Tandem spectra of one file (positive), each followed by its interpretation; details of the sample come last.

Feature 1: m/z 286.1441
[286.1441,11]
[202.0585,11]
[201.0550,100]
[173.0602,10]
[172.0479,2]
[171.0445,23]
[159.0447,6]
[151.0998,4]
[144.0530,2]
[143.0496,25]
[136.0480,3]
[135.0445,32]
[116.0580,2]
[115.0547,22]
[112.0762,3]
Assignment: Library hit: Piperine; C17H19NO3; [M+H]+; O=C(C=CC=Cc1ccc2c(c1)OCO2)N1CCCCC1. Eluted at 5.5 min.
Peak assignments: 286.1441 C17H20NO3+ precursor; 201.0550 C12H9O3+ (C5H11N lost); 173.0602 C11H9O2+; 171.0445 C11H7O2+; 159.0447 C10H7O2+; 143.0496 C10H7O+; 135.0445 C8H7O2+; 115.0547 C9H7+; 112.0762 C6H10NO+

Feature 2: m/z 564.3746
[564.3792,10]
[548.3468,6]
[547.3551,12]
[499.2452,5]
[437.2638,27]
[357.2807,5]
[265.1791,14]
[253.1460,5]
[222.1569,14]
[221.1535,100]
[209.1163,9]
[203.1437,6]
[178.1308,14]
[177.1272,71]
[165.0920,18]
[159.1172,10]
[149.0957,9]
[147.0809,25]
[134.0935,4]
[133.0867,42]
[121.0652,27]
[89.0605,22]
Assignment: The ion is C28H54NO10+. Likely class: Benzene and substituted derivatives. Eluted at 5.6 min.
Peak assignments: 564.3792 C28H54NO10+ precursor; 548.3468 C27H50NO10+ (CH4 lost); 221.1535 C14H21O2+; 203.1437 C14H19O+; 177.1272 C12H17O+; 165.0920 C10H13O2+; 159.1172 C12H15+; 149.0957 C10H13O+; 147.0809 C10H11O+; 133.0867 C6H13O3+; 121.0652 C8H9O+; 89.0605 C4H9O2+

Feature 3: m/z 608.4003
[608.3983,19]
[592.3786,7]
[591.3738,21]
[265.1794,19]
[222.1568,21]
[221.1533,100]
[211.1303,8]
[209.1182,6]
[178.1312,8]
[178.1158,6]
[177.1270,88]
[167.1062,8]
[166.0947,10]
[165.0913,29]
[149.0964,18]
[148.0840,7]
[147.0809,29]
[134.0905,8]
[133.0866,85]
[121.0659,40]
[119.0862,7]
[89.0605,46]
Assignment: Likely formula C30H54O11 ([M+NH4]+, ion C30H58NO11+). Likely class: Benzene and substituted derivatives. Eluted at 5.6 min.
Structure candidates for C30H54O11 [M+NH4]+, most likely first: CC(C)(C)c1ccc(OCCOCCOCCOCCOCCOCCOCCOCCOCCOCCO)cc1 (in silico), p=0.20; CCCCc1ccc(OCCOCCOCCOCCOCCOCCOCCOCCOCCOCCO)cc1, p=0.06; not listed, p=0.74
Peak assignments: 608.3983 C30H58NO11+ precursor; 591.3738 C30H55O11+ (NH3 lost); 221.1533 C14H21O2+; 209.1182 C12H17O3+; 177.1270 C12H17O+; 167.1062 C10H15O2+; 165.0913 C10H13O2+; 149.0964 C10H13O+; 147.0809 C10H11O+; 133.0866 C6H13O3+; 121.0659 C8H9O+; 119.0862 C9H11+; 89.0605 C4H9O2+

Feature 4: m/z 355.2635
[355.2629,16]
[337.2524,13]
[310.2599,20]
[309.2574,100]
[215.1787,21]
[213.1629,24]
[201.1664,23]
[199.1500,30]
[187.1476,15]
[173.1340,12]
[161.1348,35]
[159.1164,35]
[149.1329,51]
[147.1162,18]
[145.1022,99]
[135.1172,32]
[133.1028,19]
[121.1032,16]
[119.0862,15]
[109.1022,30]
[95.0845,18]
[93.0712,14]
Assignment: The ion is C24H35O2+. May be an in-source fragment. Eluted at 5.7 min.
Peak assignments: 355.2629 C24H35O2+ precursor; 337.2524 C24H33O+ (H2O lost); 309.2574 C23H33+ (CH2O2 lost); 173.1340 C13H17+; 159.1164 C12H15+; 149.1329 C11H17+; 145.1022 C11H13+; 135.1172 C10H15+; 119.0862 C9H11+; 109.1022 C8H13+

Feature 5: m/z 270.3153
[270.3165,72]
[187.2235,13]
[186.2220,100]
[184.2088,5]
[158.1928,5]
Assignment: The ion is C18H40N+. Likely class: Organonitrogen compounds. Eluted at 5.9 min.
Peak assignments: 270.3165 C18H40N+ precursor; 186.2220 C12H28N+ (C6H12 lost)

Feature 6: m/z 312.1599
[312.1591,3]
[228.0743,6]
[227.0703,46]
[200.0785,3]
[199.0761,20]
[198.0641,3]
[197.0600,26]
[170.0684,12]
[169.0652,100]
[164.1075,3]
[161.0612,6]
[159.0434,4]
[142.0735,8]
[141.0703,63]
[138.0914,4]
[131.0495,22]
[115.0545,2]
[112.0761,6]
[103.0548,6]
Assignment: The ion is C19H22NO3+. Likely class: Benzodioxoles. Eluted at 6.0 min.
Peak assignments: 312.1591 C19H22NO3+ precursor; 227.0703 C14H11O3+ (C5H11N lost); 199.0761 C13H11O2+; 197.0600 C13H9O2+; 169.0652 C12H9O+; 161.0612 C10H9O2+; 141.0703 C11H9+; 131.0495 C9H7O+; 112.0761 C6H10NO+; 103.0548 C8H7+

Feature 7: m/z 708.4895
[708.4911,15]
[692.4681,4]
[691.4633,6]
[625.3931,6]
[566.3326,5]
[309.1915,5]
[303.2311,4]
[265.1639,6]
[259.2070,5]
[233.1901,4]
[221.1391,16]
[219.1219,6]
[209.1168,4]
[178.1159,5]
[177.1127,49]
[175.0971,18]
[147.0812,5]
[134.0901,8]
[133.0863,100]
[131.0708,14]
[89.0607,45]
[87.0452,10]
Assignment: Likely formula C36H66O12 ([M+NH4]+, ion C36H70NO12+). Eluted at 6.2 min.
Structure candidates for C36H66O12 [M+NH4]+, most likely first: Octoxynol-11, CC(C)(C)CC(C)(C)c1ccc(OCCOCCOCCOCCOCCOCCOCCOCCOCCOCCOCCO)cc1, p=0.39; CCCCCCCCc1ccc(OCCOCCOCCOCCOCCOCCOCCOCCOCCOCCOCCO)cc1, p=0.05; not listed, p=0.56
Peak assignments: 708.4911 C36H70NO12+ precursor; 691.4633 C36H67O12+ (NH3 lost); 309.1915 C14H29O7+; 259.2070 C18H27O+; 221.1391 C10H21O5+; 177.1127 C8H17O4+; 175.0971 C8H15O4+; 147.0812 C10H11O+; 133.0863 C6H13O3+; 131.0708 C6H11O3+; 89.0607 C4H9O2+; 87.0452 C4H7O2+

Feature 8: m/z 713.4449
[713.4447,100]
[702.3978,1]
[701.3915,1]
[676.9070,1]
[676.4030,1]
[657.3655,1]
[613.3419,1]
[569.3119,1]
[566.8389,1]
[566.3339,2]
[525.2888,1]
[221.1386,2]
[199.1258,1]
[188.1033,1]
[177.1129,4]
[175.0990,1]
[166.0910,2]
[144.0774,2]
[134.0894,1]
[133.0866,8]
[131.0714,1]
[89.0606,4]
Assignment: Likely formula C36H66O12 ([M+Na]+, ion C36H66NaO12+). This ion alone may not settle the call. Eluted at 6.2 min.
Peak assignments: 713.4447 C36H66NaO12+ precursor; 525.2888 C22H46NaO12+; 221.1386 C10H21O5+; 177.1129 C8H17O4+; 133.0866 C6H13O3+; 131.0714 C6H11O3+; 89.0606 C4H9O2+

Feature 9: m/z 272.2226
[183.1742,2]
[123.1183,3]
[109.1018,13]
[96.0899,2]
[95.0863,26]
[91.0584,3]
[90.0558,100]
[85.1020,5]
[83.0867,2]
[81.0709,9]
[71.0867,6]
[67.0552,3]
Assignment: [M+H]+ of C15H29NO3; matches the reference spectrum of CCCCCCCCCCCC(=O)NC(C)C(=O)O. Could also be N-Dodecanoyl-N-methylglycine. Eluted at 6.2 min.
Peak assignments: 183.1742 C12H23O+ (C3H7NO2 lost); 109.1018 C8H13+; 95.0863 C7H11+; 90.0558 C3H8NO2+; 85.1020 C6H13+; 83.0867 C6H11+; 81.0709 C6H9+

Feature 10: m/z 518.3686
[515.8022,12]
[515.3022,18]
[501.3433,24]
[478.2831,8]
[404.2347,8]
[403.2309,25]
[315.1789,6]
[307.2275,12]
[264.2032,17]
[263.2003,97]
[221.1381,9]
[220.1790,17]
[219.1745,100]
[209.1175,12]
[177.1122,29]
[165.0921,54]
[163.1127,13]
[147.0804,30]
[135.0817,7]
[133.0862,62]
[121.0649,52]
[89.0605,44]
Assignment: Likely formula C27H48O8 ([M+NH4]+, ion C27H52NO8+). Likely class: Benzene and substituted derivatives. Eluted at 6.4 min.
Peak assignments: 501.3433 C27H49O8+ (NH3 lost); 263.2003 C17H27O2+; 219.1745 C15H23O+; 209.1175 C12H17O3+; 165.0921 C10H13O2+; 163.1127 C11H15O+; 147.0804 C10H11O+; 135.0817 C9H11O+; 121.0649 C8H9O+

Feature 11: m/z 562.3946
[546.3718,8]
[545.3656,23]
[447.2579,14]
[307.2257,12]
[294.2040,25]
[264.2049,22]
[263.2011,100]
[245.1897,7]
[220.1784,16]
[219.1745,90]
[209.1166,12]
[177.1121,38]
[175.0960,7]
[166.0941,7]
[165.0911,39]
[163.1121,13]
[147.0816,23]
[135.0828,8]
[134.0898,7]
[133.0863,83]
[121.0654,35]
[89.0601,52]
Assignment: Likely formula C29H52O9 ([M+NH4]+, ion C29H56NO9+). Eluted at 6.4 min.
Peak assignments: 263.2011 C17H27O2+; 219.1745 C15H23O+; 177.1121 C8H17O4+; 175.0960 C8H15O4+; 165.0911 C10H13O2+; 163.1121 C11H15O+; 147.0816 C10H11O+; 133.0863 C6H13O3+; 121.0654 C8H9O+; 89.0601 C4H9O2+

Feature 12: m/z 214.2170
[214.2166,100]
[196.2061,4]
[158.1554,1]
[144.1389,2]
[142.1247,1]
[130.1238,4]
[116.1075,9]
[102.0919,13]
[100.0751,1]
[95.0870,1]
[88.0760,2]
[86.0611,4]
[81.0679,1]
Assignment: Likely formula C13H27NO ([M+H]+, ion C13H28NO+). Likely class: Fatty Acyls. Eluted at 6.4 min.
Structure candidates for C13H27NO [M+H]+, most likely first: N-methyldodecanamide, CCCCCCCCCCCC(=O)NC, p=0.13; Tridecanamide, CCCCCCCCCCCCC(N)=O, p=0.06; not listed, p=0.81
Peak assignments: 214.2166 C13H28NO+ precursor; 196.2061 C13H26N+ (H2O lost); 158.1554 C9H20NO+ (C4H8 lost); 144.1389 C8H18NO+ (C5H10 lost); 130.1238 C7H16NO+ (C6H12 lost); 116.1075 C6H14NO+ (C7H14 lost); 102.0919 C5H12NO+; 100.0751 C5H10NO+; 88.0760 C4H10NO+; 86.0611 C4H8NO+

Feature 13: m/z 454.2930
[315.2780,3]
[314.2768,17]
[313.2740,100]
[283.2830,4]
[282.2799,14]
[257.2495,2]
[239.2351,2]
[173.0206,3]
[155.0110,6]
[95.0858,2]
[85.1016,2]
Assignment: Lipid: LPE 16:0 (C21H44NO7P, [M+H]+). Eluted at 6.4 min.
Peak assignments: 313.2740 C19H37O3+; 282.2799 C18H36NO+; 155.0110 C3H8O5P+

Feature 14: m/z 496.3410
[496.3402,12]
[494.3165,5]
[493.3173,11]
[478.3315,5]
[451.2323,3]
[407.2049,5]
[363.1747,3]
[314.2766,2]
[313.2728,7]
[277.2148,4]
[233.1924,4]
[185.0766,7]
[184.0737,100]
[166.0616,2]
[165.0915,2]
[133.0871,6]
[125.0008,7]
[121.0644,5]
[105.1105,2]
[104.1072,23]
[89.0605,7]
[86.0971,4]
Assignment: LPC 16:0, C24H50NO7P, [M+H]+; lysophosphatidylcholine by its class-specific fragments. Eluted at 6.5 min.
Peak assignments: 496.3402 C24H51NO7P+ precursor; 478.3315 C24H49NO6P+ (H2O lost); 184.0737 C5H15NO4P+; 125.0008 C2H6O4P+; 121.0644 C8H9O+; 104.1072 C5H14NO+; 86.0971 C5H12N+

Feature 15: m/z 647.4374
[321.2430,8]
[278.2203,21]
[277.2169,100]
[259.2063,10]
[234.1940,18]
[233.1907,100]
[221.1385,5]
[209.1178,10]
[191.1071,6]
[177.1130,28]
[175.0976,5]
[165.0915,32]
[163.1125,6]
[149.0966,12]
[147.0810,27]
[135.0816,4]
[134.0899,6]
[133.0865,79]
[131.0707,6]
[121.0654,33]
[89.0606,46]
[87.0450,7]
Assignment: The ion is C34H63O11+. Eluted at 6.6 min.
Peak assignments: 321.2430 C20H33O3+; 277.2169 C18H29O2+; 259.2063 C18H27O+; 233.1907 C16H25O+; 221.1385 C10H21O5+; 209.1178 C12H17O3+; 191.1071 C12H15O2+; 177.1130 C8H17O4+; 175.0976 C8H15O4+; 165.0915 C10H13O2+; 163.1125 C11H15O+; 149.0966 C10H13O+; 147.0810 C10H11O+; 135.0816 C9H11O+; 133.0865 C6H13O3+; 131.0707 C6H11O3+; 121.0654 C8H9O+; 89.0606 C4H9O2+; 87.0450 C4H7O2+

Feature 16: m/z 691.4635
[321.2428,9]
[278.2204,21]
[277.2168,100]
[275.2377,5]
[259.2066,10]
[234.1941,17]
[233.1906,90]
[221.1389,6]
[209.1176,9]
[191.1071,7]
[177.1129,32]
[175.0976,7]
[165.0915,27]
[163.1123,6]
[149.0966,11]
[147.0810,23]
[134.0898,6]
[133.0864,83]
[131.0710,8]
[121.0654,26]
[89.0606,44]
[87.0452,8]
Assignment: The ion is C36H67O12+. Eluted at 6.6 min.
Peak assignments: 321.2428 C20H33O3+; 277.2168 C18H29O2+; 275.2377 C19H31O+; 259.2066 C18H27O+; 233.1906 C16H25O+; 221.1389 C10H21O5+; 209.1176 C12H17O3+; 191.1071 C12H15O2+; 177.1129 C8H17O4+; 175.0976 C8H15O4+; 165.0915 C10H13O2+; 163.1123 C11H15O+; 149.0966 C10H13O+; 147.0810 C10H11O+; 133.0864 C6H13O3+; 131.0710 C6H11O3+; 121.0654 C8H9O+; 89.0606 C4H9O2+; 87.0452 C4H7O2+

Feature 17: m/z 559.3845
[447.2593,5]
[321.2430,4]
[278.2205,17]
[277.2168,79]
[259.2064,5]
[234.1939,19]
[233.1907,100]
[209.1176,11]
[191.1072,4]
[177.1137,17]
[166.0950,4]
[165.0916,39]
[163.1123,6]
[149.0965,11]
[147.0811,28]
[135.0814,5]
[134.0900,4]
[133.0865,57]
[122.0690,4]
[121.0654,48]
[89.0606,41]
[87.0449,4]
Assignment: Likely formula C30H54O9 ([M+H]+, ion C30H55O9+). Eluted at 6.6 min.
Structure candidates for C30H54O9 [M+H]+, most likely first: Anapoe-X-114, CC(C)(C)CC(C)(C)c1ccc(OCCOCCOCCOCCOCCOCCOCCOCCO)cc1, p=0.38; CCCCCCCCc1ccc(OCCOCCOCCOCCOCCOCCOCCOCCO)cc1, p=0.15; not listed, p=0.47
Peak assignments: 447.2593 C22H39O9+; 277.2168 C18H29O2+; 259.2064 C18H27O+; 233.1907 C16H25O+; 209.1176 C12H17O3+; 165.0916 C10H13O2+; 163.1123 C11H15O+; 149.0965 C10H13O+; 147.0811 C10H11O+; 135.0814 C9H11O+; 133.0865 C6H13O3+; 121.0654 C8H9O+; 89.0606 C4H9O2+; 87.0449 C4H7O2+

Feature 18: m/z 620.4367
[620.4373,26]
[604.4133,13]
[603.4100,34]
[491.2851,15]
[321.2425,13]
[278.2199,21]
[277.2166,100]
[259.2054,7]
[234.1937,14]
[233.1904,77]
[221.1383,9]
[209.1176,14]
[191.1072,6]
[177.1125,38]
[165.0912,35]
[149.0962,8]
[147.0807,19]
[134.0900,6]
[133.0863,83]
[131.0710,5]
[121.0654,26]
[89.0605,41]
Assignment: Likely formula C32H58O10 ([M+NH4]+, ion C32H62NO10+). Eluted at 6.7 min.
Structure candidates for C32H58O10 [M+NH4]+, most likely first: Igepal CA, CC(C)(C)CC(C)(C)c1ccc(OCCOCCOCCOCCOCCOCCOCCOCCOCCO)cc1, p=0.44; CCCCCCCCc1ccc(OCCOCCOCCOCCOCCOCCOCCOCCOCCO)cc1, p=0.14; not listed, p=0.42
Peak assignments: 620.4373 C32H62NO10+ precursor; 603.4100 C32H59O10+ (NH3 lost); 491.2851 C24H43O10+; 321.2425 C20H33O3+; 277.2166 C18H29O2+; 259.2054 C18H27O+; 233.1904 C16H25O+; 221.1383 C10H21O5+; 209.1176 C12H17O3+; 191.1072 C12H15O2+; 177.1125 C8H17O4+; 165.0912 C10H13O2+; 149.0962 C10H13O+; 147.0807 C10H11O+; 133.0863 C6H13O3+; 131.0710 C6H11O3+; 121.0654 C8H9O+; 89.0605 C4H9O2+

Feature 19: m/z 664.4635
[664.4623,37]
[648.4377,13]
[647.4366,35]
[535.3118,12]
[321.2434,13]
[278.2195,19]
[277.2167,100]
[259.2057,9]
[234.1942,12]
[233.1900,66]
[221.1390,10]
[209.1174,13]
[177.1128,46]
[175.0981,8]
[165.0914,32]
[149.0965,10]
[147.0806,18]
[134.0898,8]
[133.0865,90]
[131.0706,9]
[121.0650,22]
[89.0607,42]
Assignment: Likely formula C34H62O11 ([M+NH4]+, ion C34H66NO11+). Eluted at 6.8 min.
Structure candidates for C34H62O11 [M+NH4]+, most likely first: Oxtoxynol-10, CC(C)(C)CC(C)(C)c1ccc(OCCOCCOCCOCCOCCOCCOCCOCCOCCOCCO)cc1, p=0.47; CCCCCCCCc1ccc(OCCOCCOCCOCCOCCOCCOCCOCCOCCOCCO)cc1, p=0.09; CCCCCC(C)(C)c1ccc(OCCOCCOCCOCCOCCOCCOCCOCCOCCOCCO)cc1, p=0.03; not listed, p=0.41
Peak assignments: 664.4623 C34H66NO11+ precursor; 647.4366 C34H63O11+ (NH3 lost); 535.3118 C26H47O11+; 321.2434 C20H33O3+; 277.2167 C18H29O2+; 259.2057 C18H27O+; 233.1900 C16H25O+; 221.1390 C10H21O5+; 209.1174 C12H17O3+; 177.1128 C8H17O4+; 165.0914 C10H13O2+; 149.0965 C10H13O+; 147.0806 C10H11O+; 133.0865 C6H13O3+; 131.0706 C6H11O3+; 121.0650 C8H9O+; 89.0607 C4H9O2+

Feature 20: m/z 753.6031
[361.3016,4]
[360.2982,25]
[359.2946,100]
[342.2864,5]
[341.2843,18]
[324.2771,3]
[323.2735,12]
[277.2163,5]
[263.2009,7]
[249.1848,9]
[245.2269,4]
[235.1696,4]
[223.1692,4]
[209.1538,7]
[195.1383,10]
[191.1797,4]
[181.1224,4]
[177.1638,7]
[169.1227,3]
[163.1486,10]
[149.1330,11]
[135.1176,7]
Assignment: The ion is C48H81O6+. Eluted at 6.9 min.
Peak assignments: 359.2946 C24H39O2+; 341.2843 C24H37O+; 323.2735 C24H35+; 277.2163 C18H29O2+; 263.2009 C17H27O2+; 249.1848 C16H25O2+; 209.1538 C13H21O2+; 195.1383 C12H19O2+; 177.1638 C13H21+; 163.1486 C12H19+; 149.1330 C11H17+; 135.1176 C10H15+

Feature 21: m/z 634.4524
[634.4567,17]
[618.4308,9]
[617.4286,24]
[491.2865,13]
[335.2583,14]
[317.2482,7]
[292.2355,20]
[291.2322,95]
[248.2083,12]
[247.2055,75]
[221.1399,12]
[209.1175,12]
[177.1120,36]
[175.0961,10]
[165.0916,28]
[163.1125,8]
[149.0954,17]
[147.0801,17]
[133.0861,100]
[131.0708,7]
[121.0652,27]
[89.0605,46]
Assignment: Formula C33H60O10, ion [M+NH4]+. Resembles Nonoxynol-9 (CCCCCCCCCc1ccc(OCCOCCOCCOCCOCCOCCOCCOCCOCCO)cc1) but not peak for peak; possibly an isomer. Eluted at 7.0 min.
Peak assignments: 634.4567 C33H64NO10+ precursor; 617.4286 C33H61O10+ (NH3 lost); 491.2865 C24H43O10+; 335.2583 C21H35O3+; 291.2322 C19H31O2+; 247.2055 C17H27O+; 221.1399 C10H21O5+; 209.1175 C12H17O3+; 177.1120 C8H17O4+; 175.0961 C8H15O4+; 165.0916 C10H13O2+; 163.1125 C11H15O+; 147.0801 C10H11O+; 133.0861 C6H13O3+; 131.0708 C6H11O3+; 121.0652 C8H9O+; 89.0605 C4H9O2+

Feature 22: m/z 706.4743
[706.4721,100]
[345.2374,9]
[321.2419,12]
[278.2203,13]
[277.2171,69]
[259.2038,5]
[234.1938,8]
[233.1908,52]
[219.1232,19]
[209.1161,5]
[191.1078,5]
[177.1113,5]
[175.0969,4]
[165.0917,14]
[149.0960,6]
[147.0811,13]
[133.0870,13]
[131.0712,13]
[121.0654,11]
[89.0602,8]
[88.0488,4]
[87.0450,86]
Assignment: Likely formula C36H64O12 ([M+NH4]+, ion C36H68NO12+). Eluted at 7.1 min.
Structure candidates for C36H64O12 [M+NH4]+, most likely first: CCCCCCCCc1ccc(OCCOCCOCCOCCOCCOCCOCCOCCOCCOCCOC(C)=O)cc1, p=0.20; CC(=O)OCCOCCOCCOCCOCCOCCOCCOCCOCCOCCOc1ccc(C(C)(C)CC(C)(C)C)cc1 (in silico), p=0.13; not listed, p=0.67
Peak assignments: 706.4721 C36H68NO12+ precursor; 277.2171 C18H29O2+; 233.1908 C16H25O+; 219.1232 C10H19O5+; 191.1078 C12H15O2+; 175.0969 C8H15O4+; 165.0917 C10H13O2+; 149.0960 C10H13O+; 147.0811 C10H11O+; 133.0870 C6H13O3+; 131.0712 C6H11O3+; 121.0654 C8H9O+; 89.0602 C4H9O2+; 87.0450 C4H7O2+

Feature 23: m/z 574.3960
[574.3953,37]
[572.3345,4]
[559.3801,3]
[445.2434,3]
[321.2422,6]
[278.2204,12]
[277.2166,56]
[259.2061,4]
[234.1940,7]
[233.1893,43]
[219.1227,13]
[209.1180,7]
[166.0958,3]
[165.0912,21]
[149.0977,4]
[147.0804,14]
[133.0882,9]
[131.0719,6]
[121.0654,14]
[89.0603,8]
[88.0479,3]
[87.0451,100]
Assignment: Likely formula C30H52O9 ([M+NH4]+, ion C30H56NO9+). Eluted at 7.2 min.
Structure candidates for C30H52O9 [M+NH4]+, most likely first: CC(=O)OCCOCCOCCOCCOCCOCCOCCOc1ccc(C(C)(C)CC(C)(C)C)cc1 (in silico), p=0.18; CCCCCCCCc1ccc(OCCOCCOCCOCCOCCOCCOCCOC(C)=O)cc1, p=0.17; CCCCCCCCc1ccc(OCCOCCOCCOCCOCCOCCOCCOCC=O)cc1, p=0.04; not listed, p=0.61
Peak assignments: 574.3953 C30H56NO9+ precursor; 321.2422 C20H33O3+; 277.2166 C18H29O2+; 259.2061 C18H27O+; 219.1227 C10H19O5+; 209.1180 C12H17O3+; 165.0912 C10H13O2+; 147.0804 C10H11O+; 121.0654 C8H9O+; 89.0603 C4H9O2+; 87.0451 C4H7O2+

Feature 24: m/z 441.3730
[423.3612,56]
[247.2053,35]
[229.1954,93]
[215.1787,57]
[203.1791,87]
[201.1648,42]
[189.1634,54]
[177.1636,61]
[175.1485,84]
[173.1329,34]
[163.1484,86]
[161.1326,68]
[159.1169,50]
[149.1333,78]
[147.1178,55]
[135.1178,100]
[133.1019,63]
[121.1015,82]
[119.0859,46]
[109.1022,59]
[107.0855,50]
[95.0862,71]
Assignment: The ion is C30H49O2+. Eluted at 7.3 min.
Peak assignments: 229.1954 C17H25+; 203.1791 C15H23+; 201.1648 C15H21+; 189.1634 C14H21+; 177.1636 C13H21+; 175.1485 C13H19+; 173.1329 C13H17+; 163.1484 C12H19+; 161.1326 C12H17+; 159.1169 C12H15+; 149.1333 C11H17+; 147.1178 C11H15+; 135.1178 C10H15+; 133.1019 C10H13+; 121.1015 C9H13+; 119.0859 C9H11+; 109.1022 C8H13+; 107.0855 C8H11+; 95.0862 C7H11+

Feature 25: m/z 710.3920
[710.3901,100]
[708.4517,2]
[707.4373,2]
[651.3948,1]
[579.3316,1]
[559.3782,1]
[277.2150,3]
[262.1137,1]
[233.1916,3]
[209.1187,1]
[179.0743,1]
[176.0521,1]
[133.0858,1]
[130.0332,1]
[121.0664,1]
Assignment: Not annotated. Eluted at 7.3 min.

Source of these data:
Source: Homo sapiens
MS platform: maXis
Preparation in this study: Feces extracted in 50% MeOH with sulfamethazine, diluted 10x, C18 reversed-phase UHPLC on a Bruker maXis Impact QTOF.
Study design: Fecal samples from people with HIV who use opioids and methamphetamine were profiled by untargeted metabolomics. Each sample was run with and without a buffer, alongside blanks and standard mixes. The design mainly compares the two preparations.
Extract: 50% methanol
Clinical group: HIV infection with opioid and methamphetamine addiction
Material: feces
Method: C18 RP-UHPLC, Bruker maXis Impact
Treatment: with buffer
Study: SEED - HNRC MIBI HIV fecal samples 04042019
Tags: CMI, SEED, HIV, fecal, Human
